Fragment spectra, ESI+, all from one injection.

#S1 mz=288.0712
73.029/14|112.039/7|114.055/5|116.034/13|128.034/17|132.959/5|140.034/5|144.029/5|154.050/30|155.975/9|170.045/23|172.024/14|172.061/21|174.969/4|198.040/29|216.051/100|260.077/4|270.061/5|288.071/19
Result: Composition C11H14NO8+; not identified further. Observed at 4.1 min.
Peak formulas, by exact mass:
  m/z 73.029 C3H5O2+
  m/z 112.039 C5H6NO2+ (loss of C6H8O6)
  m/z 114.055 C5H8NO2+ (loss of C6H6O6)
  m/z 116.034 C4H6NO3+ (loss of C7H8O5)
  m/z 128.034 C5H6NO3+ (loss of C6H8O5)
  m/z 140.034 C6H6NO3+ (loss of C5H8O5)
  m/z 144.029 C5H6NO4+ (loss of C6H8O4)
  m/z 154.050 C7H8NO3+ (loss of C4H6O5)
  m/z 170.045 C7H8NO4+ (loss of C4H6O4)
  m/z 172.024 C6H6NO5+ (loss of C5H8O3)
  m/z 172.061 C7H10NO4+ (loss of C4H4O4)
  m/z 198.040 C8H8NO5+ (loss of C3H6O3)
  m/z 216.051 C8H10NO6+ (loss of C3H4O2)
  m/z 260.077 C10H14NO7+ (loss of CO)
  m/z 270.061 C11H12NO7+ (loss of H2O)
  m/z 288.071 C11H14NO8+ (precursor)

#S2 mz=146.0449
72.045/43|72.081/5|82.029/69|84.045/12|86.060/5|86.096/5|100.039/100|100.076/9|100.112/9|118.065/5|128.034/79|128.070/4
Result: Composition C5H8NO4+; not identified further. Observed at 4.2 min.
Peak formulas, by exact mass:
  m/z 72.045 C3H6NO+ (loss of C2H2O3)
  m/z 82.029 C4H4NO+ (loss of CH2O2 + H2O)
  m/z 84.045 C4H6NO+ (loss of CH2O3)
  m/z 100.039 C4H6NO2+ (loss of CH2O2)
  m/z 128.034 C5H6NO3+ (loss of H2O)

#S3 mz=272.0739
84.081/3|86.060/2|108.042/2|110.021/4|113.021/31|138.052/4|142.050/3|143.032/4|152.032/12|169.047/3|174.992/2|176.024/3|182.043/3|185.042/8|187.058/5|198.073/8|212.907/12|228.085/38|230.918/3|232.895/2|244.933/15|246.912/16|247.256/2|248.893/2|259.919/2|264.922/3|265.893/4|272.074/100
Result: C9H15NNaO7+; most likely C9H15NO7 as [M+Na]+. No structure assigned. Observed at 4.6 min.
Possible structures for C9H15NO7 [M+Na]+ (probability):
  CC(N=CC1(O)OCC(O)C(O)C1O)C(=O)O (0.06)
  CC(=NC1C(O)OC(CO)C(O)C1O)C(=O)O (0.04)
  none of these (0.90)
Peak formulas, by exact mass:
  m/z 84.081 C5H10N+ (loss of C4H5NaO7)
  m/z 86.060 C4H8NO+ (loss of C5H7NaO6)
  m/z 108.042 C4H7NNaO+ (loss of C5H8O6)
  m/z 110.021 C3H5NNaO2+ (loss of C6H10O5)
  m/z 113.021 C3H6NaO3+ (loss of C6H9NO4)
  m/z 138.052 C5H9NNaO2+ (loss of C4H6O5)
  m/z 142.050 C6H8NO3+ (loss of C3H7NaO4)
  m/z 143.032 C4H8NaO4+ (loss of C5H7NO3)
  m/z 152.032 C5H7NNaO3+ (loss of C4H8O4)
  m/z 169.047 C6H10NaO4+ (loss of C3H5NO3)
  m/z 182.043 C6H9NNaO4+ (loss of C3H6O3)
  m/z 185.042 C6H10NaO5+ (loss of C3H5NO2)
  m/z 187.058 C6H12NaO5+ (loss of C3H3NO2)
  m/z 198.073 C7H13NNaO4+ (loss of C2H2O3)
  m/z 228.085 C8H15NNaO5+ (loss of CO2)
  m/z 272.074 C9H15NNaO7+ (precursor)

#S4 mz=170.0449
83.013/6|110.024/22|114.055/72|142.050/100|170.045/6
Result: Composition C7H8NO4+; not identified further. Observed at 4.7 min.
Possible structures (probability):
  Macpca, O=C(O)CC(=O)NC1(C(=O)O)CC1 as [M+H-H2O]+ (0.22)
  CC(O)C(NC(=O)CC(=O)O)C(=O)O as [M+H-2H2O]+ (in silico) (0.04)
  none of these (0.74)
Peak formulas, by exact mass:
  m/z 83.013 C4H3O2+ (loss of C3H5NO2)
  m/z 110.024 C5H4NO2+ (loss of C2H4O2)
  m/z 114.055 C5H8NO2+ (loss of C2O2)
  m/z 142.050 C6H8NO3+ (loss of CO)
  m/z 170.045 C7H8NO4+ (precursor)

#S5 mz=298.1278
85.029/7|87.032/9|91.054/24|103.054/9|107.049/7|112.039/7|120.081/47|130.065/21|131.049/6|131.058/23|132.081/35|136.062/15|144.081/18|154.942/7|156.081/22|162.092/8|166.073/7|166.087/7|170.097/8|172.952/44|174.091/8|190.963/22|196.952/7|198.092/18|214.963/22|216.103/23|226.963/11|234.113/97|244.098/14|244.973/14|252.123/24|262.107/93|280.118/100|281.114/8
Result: C14H20NO6+; most likely C14H19NO6 as [M+H]+. No structure assigned. Likely class: Carboxylic acids and derivatives. Observed at 4.9 min.
Possible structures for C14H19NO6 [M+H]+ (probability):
  O=C(O)C(Cc1ccccc1)NCC1(O)OCC(O)C1O (0.24)
  O=C(O)C(Cc1ccccc1)NCC(=O)C(O)C(O)CO (0.19)
  none of these (0.57)
Peak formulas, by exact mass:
  m/z 85.029 C4H5O2+
  m/z 91.054 C7H7+
  m/z 103.054 C8H7+ (loss of C6H13NO6)
  m/z 107.049 C7H7O+ (loss of C7H13NO5)
  m/z 112.039 C5H6NO2+ (loss of C9H14O4)
  m/z 120.081 C8H10N+ (loss of C6H10O6)
  m/z 130.065 C9H8N+ (loss of C5H12O6)
  m/z 131.049 C9H7O+ (loss of C5H13NO5)
  m/z 132.081 C9H10N+ (loss of C5H10O6)
  m/z 144.081 C10H10N+ (loss of C4H10O6)
  m/z 156.081 C11H10N+ (loss of C3H10O6)
  m/z 162.092 C10H12NO+ (loss of C4H8O5)
  m/z 166.087 C9H12NO2+ (loss of C5H8O4)
  m/z 170.097 C12H12N+ (loss of C2H8O6)
  m/z 174.091 C11H12NO+ (loss of C3H8O5)
  m/z 198.092 C13H12NO+ (loss of CH8O5)
  m/z 216.103 C13H14NO2+ (loss of CH6O4)
  m/z 234.113 C13H16NO3+ (loss of CH2O2 + H2O)
  m/z 244.098 C14H14NO3+ (loss of 3 H2O)
  m/z 252.123 C13H18NO4+ (loss of CH2O2)
  m/z 262.107 C14H16NO4+ (loss of 2 H2O)
  m/z 280.118 C14H18NO5+ (loss of H2O)

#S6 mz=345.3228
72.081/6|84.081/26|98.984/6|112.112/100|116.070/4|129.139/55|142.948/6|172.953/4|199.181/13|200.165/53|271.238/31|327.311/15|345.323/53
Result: C18H41N4O2+; most likely C18H40N4O2 as [M+H]+. No structure assigned. Observed at 5.0 min.
Possible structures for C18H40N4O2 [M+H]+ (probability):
  CCCCCC(O)CC(=O)NCCCNCCCCNCCCN (in silico) (0.20)
  none of these (0.80)
Peak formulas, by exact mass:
  m/z 72.081 C4H10N+
  m/z 84.081 C5H10N+
  m/z 112.112 C7H14N+
  m/z 116.070 C5H10NO2+
  m/z 129.139 C7H17N2+
  m/z 199.181 C11H23N2O+ (loss of C7H18N2O)
  m/z 200.165 C11H22NO2+ (loss of C7H19N3)
  m/z 271.238 C15H31N2O2+ (loss of C3H10N2)
  m/z 327.311 C18H39N4O+ (loss of H2O)
  m/z 345.323 C18H41N4O2+ (precursor)

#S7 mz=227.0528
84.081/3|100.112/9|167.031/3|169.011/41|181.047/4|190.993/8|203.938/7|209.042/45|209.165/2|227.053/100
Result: C8H12NaO6+; most likely C8H12O6 as [M+Na]+. No structure assigned. Observed at 6.3 min.
Peak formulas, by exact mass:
  m/z 167.031 C6H8NaO4+ (loss of C2H4O2)
  m/z 169.011 C5H6NaO5+ (loss of C3H6O)
  m/z 181.047 C7H10NaO4+ (loss of CH2O2)
  m/z 209.042 C8H10NaO5+ (loss of H2O)
  m/z 227.053 C8H12NaO6+ (precursor)

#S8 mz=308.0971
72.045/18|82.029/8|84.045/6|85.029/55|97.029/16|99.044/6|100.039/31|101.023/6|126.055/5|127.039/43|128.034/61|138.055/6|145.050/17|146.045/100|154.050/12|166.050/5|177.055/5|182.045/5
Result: Composition C11H18NO9+; not identified further. Observed at 6.4 min.
Peak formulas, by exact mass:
  m/z 72.045 C3H6NO+
  m/z 82.029 C4H4NO+
  m/z 84.045 C4H6NO+
  m/z 85.029 C4H5O2+
  m/z 97.029 C5H5O2+
  m/z 99.044 C5H7O2+
  m/z 100.039 C4H6NO2+
  m/z 101.023 C4H5O3+
  m/z 126.055 C6H8NO2+ (loss of C5H10O7)
  m/z 127.039 C6H7O3+ (loss of C5H11NO6)
  m/z 128.034 C5H6NO3+ (loss of C6H12O6)
  m/z 138.055 C7H8NO2+ (loss of C4H10O7)
  m/z 145.050 C6H9O4+ (loss of C5H9NO5)
  m/z 146.045 C5H8NO4+ (loss of C6H10O5)
  m/z 154.050 C7H8NO3+ (loss of C4H10O6)
  m/z 166.050 C8H8NO3+ (loss of C3H10O6)
  m/z 177.055 C10H9O3+ (loss of CH9NO6)
  m/z 182.045 C8H8NO4+ (loss of C3H10O5)

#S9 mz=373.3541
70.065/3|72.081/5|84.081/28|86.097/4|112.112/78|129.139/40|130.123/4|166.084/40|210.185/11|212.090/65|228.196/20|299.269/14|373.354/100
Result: C20H45N4O2+; most likely C20H44N4O2 as [M+H]+. No structure assigned. Likely class: Fatty Acyls. Observed at 7.3 min.
Possible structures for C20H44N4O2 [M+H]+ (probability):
  CCCCCC(O)CCCC(=O)NCCCNCCCCNCCCN (in silico) (0.09)
  CCCCCCC(O)CCC(=O)NCCCNCCCCNCCCN (in silico) (0.06)
  none of these (0.85)
Peak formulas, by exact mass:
  m/z 70.065 C4H8N+
  m/z 72.081 C4H10N+
  m/z 84.081 C5H10N+
  m/z 86.097 C5H12N+
  m/z 112.112 C7H14N+
  m/z 129.139 C7H17N2+
  m/z 130.123 C7H16NO+
  m/z 228.196 C13H26NO2+ (loss of C7H19N3)
  m/z 299.269 C17H35N2O2+ (loss of C3H10N2)
  m/z 373.354 C20H45N4O2+ (precursor)

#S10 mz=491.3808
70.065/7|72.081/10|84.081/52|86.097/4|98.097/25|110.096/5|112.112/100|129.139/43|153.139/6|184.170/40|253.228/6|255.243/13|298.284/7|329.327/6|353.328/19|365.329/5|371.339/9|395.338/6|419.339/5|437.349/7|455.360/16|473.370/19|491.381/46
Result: C24H51N4O6+; most likely C24H50N4O6 as [M+H]+. No structure assigned. Observed at 7.4 min.
Peak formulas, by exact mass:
  m/z 70.065 C4H8N+
  m/z 72.081 C4H10N+
  m/z 84.081 C5H10N+
  m/z 86.097 C5H12N+
  m/z 98.097 C6H12N+
  m/z 110.096 C7H12N+
  m/z 112.112 C7H14N+
  m/z 129.139 C7H17N2+
  m/z 153.139 C9H17N2+
  m/z 184.170 C11H22NO+
  m/z 253.228 C15H29N2O+
  m/z 255.243 C15H31N2O+
  m/z 298.284 C17H36N3O+ (loss of C7H15NO5)
  m/z 329.327 C18H41N4O+ (loss of C6H10O5)
  m/z 353.328 C20H41N4O+ (loss of C4H10O5)
  m/z 365.329 C21H41N4O+ (loss of C3H10O5)
  m/z 371.339 C20H43N4O2+ (loss of C4H8O4)
  m/z 395.338 C22H43N4O2+ (loss of C2H8O4)
  m/z 437.349 C24H45N4O3+ (loss of 3 H2O)
  m/z 455.360 C24H47N4O4+ (loss of 2 H2O)
  m/z 473.370 C24H49N4O5+ (loss of H2O)
  m/z 491.381 C24H51N4O6+ (precursor)

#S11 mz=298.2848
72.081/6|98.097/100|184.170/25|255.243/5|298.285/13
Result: Formula C17H35N3O ([M+H]+), rings plus double bonds: 2. No structure assigned. Observed at 7.4 min.
Peak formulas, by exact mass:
  m/z 72.081 C4H10N+
  m/z 98.097 C6H12N+
  m/z 184.170 C11H22NO+ (loss of C6H14N2)
  m/z 255.243 C15H31N2O+ (loss of C2H5N)
  m/z 298.285 C17H36N3O+ (precursor)

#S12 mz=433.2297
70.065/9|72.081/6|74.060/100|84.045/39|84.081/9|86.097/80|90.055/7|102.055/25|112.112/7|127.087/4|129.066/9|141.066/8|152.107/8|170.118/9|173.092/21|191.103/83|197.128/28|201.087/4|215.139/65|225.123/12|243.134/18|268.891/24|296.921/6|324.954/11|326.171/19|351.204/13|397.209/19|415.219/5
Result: C18H33N4O8+; most likely C18H32N4O8 as [M+H]+. No structure assigned. Observed at 7.5 min.
Peak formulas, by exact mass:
  m/z 70.065 C4H8N+
  m/z 72.081 C4H10N+
  m/z 74.060 C3H8NO+
  m/z 84.045 C4H6NO+
  m/z 84.081 C5H10N+
  m/z 86.097 C5H12N+
  m/z 90.055 C3H8NO2+
  m/z 102.055 C4H8NO2+
  m/z 112.112 C7H14N+
  m/z 127.087 C6H11N2O+
  m/z 129.066 C5H9N2O2+
  m/z 141.066 C6H9N2O2+
  m/z 152.107 C9H14NO+
  m/z 170.118 C9H16NO2+
  m/z 173.092 C7H13N2O3+
  m/z 191.103 C7H15N2O4+
  m/z 197.128 C10H17N2O2+
  m/z 201.087 C8H13N2O4+
  m/z 215.139 C10H19N2O3+
  m/z 225.123 C11H17N2O3+
  m/z 243.134 C11H19N2O4+ (loss of C7H14N2O4)
  m/z 326.171 C15H24N3O5+ (loss of C3H9NO3)
  m/z 351.204 C17H27N4O4+ (loss of CH6O4)
  m/z 397.209 C18H29N4O6+ (loss of 2 H2O)
  m/z 415.219 C18H31N4O7+ (loss of H2O)

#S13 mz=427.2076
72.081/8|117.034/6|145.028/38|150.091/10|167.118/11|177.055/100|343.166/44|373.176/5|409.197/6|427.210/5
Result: C20H31N2O8+; most likely C20H30N2O8 as [M+H]+. No structure assigned. Observed at 7.5 min.
Possible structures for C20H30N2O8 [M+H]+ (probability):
  COc1cc(C=CC(=O)NCCCCNCC(=O)C(O)C(O)C(O)CO)ccc1O (in silico) (0.22)
  none of these (0.78)
Peak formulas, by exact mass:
  m/z 72.081 C4H10N+
  m/z 117.034 C8H5O+
  m/z 145.028 C9H5O2+
  m/z 150.091 C9H12NO+
  m/z 167.118 C9H15N2O+
  m/z 177.055 C10H9O3+
  m/z 343.166 C19H23N2O4+ (loss of CH8O4)
  m/z 373.176 C20H25N2O5+ (loss of 3 H2O)
  m/z 409.197 C20H29N2O7+ (loss of H2O)
  m/z 427.210 C20H31N2O8+ (precursor)

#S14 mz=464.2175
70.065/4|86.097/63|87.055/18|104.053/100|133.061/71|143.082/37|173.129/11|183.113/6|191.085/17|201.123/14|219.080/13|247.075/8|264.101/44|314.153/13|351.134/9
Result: C18H34N5O7S+; most likely C18H33N5O7S as [M+H]+. No structure assigned. Likely class: Polypeptides. Observed at 7.5 min.
Possible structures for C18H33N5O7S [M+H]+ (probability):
  CCC(C)C(N)C(=O)NC(CO)C(=O)NC(CCSC)C(=O)NC(CC(N)=O)C(=O)O (in silico) (0.13)
  none of these (0.87)
Peak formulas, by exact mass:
  m/z 70.065 C4H8N+
  m/z 86.097 C5H12N+
  m/z 87.055 C3H7N2O+
  m/z 104.053 C4H10NS+
  m/z 133.061 C4H9N2O3+
  m/z 143.082 C6H11N2O2+
  m/z 173.129 C8H17N2O2+
  m/z 183.113 C9H15N2O2+
  m/z 201.123 C9H17N2O3+
  m/z 264.101 C9H18N3O4S+
  m/z 314.153 C14H24N3O3S+ (loss of C4H10N2O4)
  m/z 351.134 C12H23N4O6S+ (loss of C6H11NO)

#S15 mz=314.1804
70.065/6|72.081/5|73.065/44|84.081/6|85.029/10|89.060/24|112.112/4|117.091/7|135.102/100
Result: C12H28NO8+; most likely C12H24O8 as [M+NH4]+. No structure assigned. Likely class: Organooxygen compounds. Observed at 7.5 min.
Possible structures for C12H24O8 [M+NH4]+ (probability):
  CCOCCOCCOC1OC(CO)C(O)C(O)C1O (in silico) (0.18)
  none of these (0.82)
Peak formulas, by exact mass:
  m/z 73.065 C4H9O+
  m/z 85.029 C4H5O2+
  m/z 89.060 C4H9O2+
  m/z 117.091 C6H13O2+ (loss of C6H15NO6)
  m/z 135.102 C6H15O3+ (loss of C6H13NO5)

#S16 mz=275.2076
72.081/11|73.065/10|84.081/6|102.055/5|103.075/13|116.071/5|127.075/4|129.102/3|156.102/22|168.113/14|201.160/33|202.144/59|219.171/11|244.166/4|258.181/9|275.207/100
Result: C12H27N4O3+; most likely C12H26N4O3 as [M+H]+. No structure assigned. Likely class: Carboxylic acids and derivatives. Observed at 7.6 min.
Peak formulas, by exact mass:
  m/z 72.081 C4H10N+
  m/z 73.065 C4H9O+
  m/z 84.081 C5H10N+ (loss of C7H17N3O3)
  m/z 102.055 C4H8NO2+ (loss of C8H19N3O)
  m/z 103.075 C5H11O2+ (loss of C7H16N4O)
  m/z 116.071 C5H10NO2+ (loss of C7H17N3O)
  m/z 127.075 C7H11O2+ (loss of C5H16N4O)
  m/z 129.102 C6H13N2O+ (loss of C6H14N2O2)
  m/z 156.102 C8H14NO2+ (loss of C4H13N3O)
  m/z 201.160 C10H21N2O2+ (loss of C2H6N2O)
  m/z 202.144 C10H20NO3+ (loss of C2H7N3)
  m/z 219.171 C10H23N2O3+ (loss of C2H4N2)
  m/z 244.166 C11H22N3O3+ (loss of CH5N)
  m/z 258.181 C12H24N3O3+ (loss of NH3)
  m/z 275.207 C12H27N4O3+ (precursor)

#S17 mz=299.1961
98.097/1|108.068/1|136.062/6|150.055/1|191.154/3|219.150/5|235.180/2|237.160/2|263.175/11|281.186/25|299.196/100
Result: Formula only (level 4): C15H26N2O4, [M+H]+. Observed at 7.6 min.
Peak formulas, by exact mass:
  m/z 98.097 C6H12N+
  m/z 150.055 C8H8NO2+ (loss of C7H19NO2)
  m/z 191.154 C12H19N2+ (loss of C3H8O4)
  m/z 219.150 C13H19N2O+ (loss of C2H8O3)
  m/z 235.180 C14H23N2O+ (loss of CH2O2 + H2O)
  m/z 237.160 C13H21N2O2+ (loss of C2H6O2)
  m/z 263.175 C15H23N2O2+ (loss of 2 H2O)
  m/z 281.186 C15H25N2O3+ (loss of H2O)
  m/z 299.196 C15H27N2O4+ (precursor)

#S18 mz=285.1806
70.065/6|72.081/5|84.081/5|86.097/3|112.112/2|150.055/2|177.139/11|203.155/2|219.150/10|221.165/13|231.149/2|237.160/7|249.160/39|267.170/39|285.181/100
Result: C14H25N2O4+; most likely C14H24N2O4 as [M+H]+. No structure assigned. Observed at 7.6 min.
Possible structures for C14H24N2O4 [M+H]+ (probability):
  CC(C)(C)CCc1cn2c(n1)C(O)C(O)C(O)C2CO (0.16)
  CCCCCCc1cnc(C(O)C(O)C(O)CO)cn1 (in silico) (0.03)
  none of these (0.81)
Peak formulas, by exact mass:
  m/z 70.065 C4H8N+
  m/z 72.081 C4H10N+
  m/z 84.081 C5H10N+
  m/z 86.097 C5H12N+ (loss of C9H13NO4)
  m/z 112.112 C7H14N+ (loss of C7H11NO4)
  m/z 150.055 C8H8NO2+ (loss of C6H17NO2)
  m/z 177.139 C11H17N2+ (loss of C3H8O4)
  m/z 203.155 C13H19N2+ (loss of CH6O4)
  m/z 219.150 C13H19N2O+ (loss of CH6O3)
  m/z 221.165 C13H21N2O+ (loss of CH2O2 + H2O)
  m/z 231.149 C14H19N2O+ (loss of 3 H2O)
  m/z 237.160 C13H21N2O2+ (loss of CH4O2)
  m/z 249.160 C14H21N2O2+ (loss of 2 H2O)
  m/z 267.170 C14H23N2O3+ (loss of H2O)
  m/z 285.181 C14H25N2O4+ (precursor)

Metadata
Organism: Solanum lycopersicum
Acquired on: Q Exactive
Time: 1 days post planting
Extract: methanol-water (1:1)
Material: Seedling
Method: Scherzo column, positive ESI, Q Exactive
Title: Tomato Endophyte Positive Mode
Tags: Tomato, Endophyte
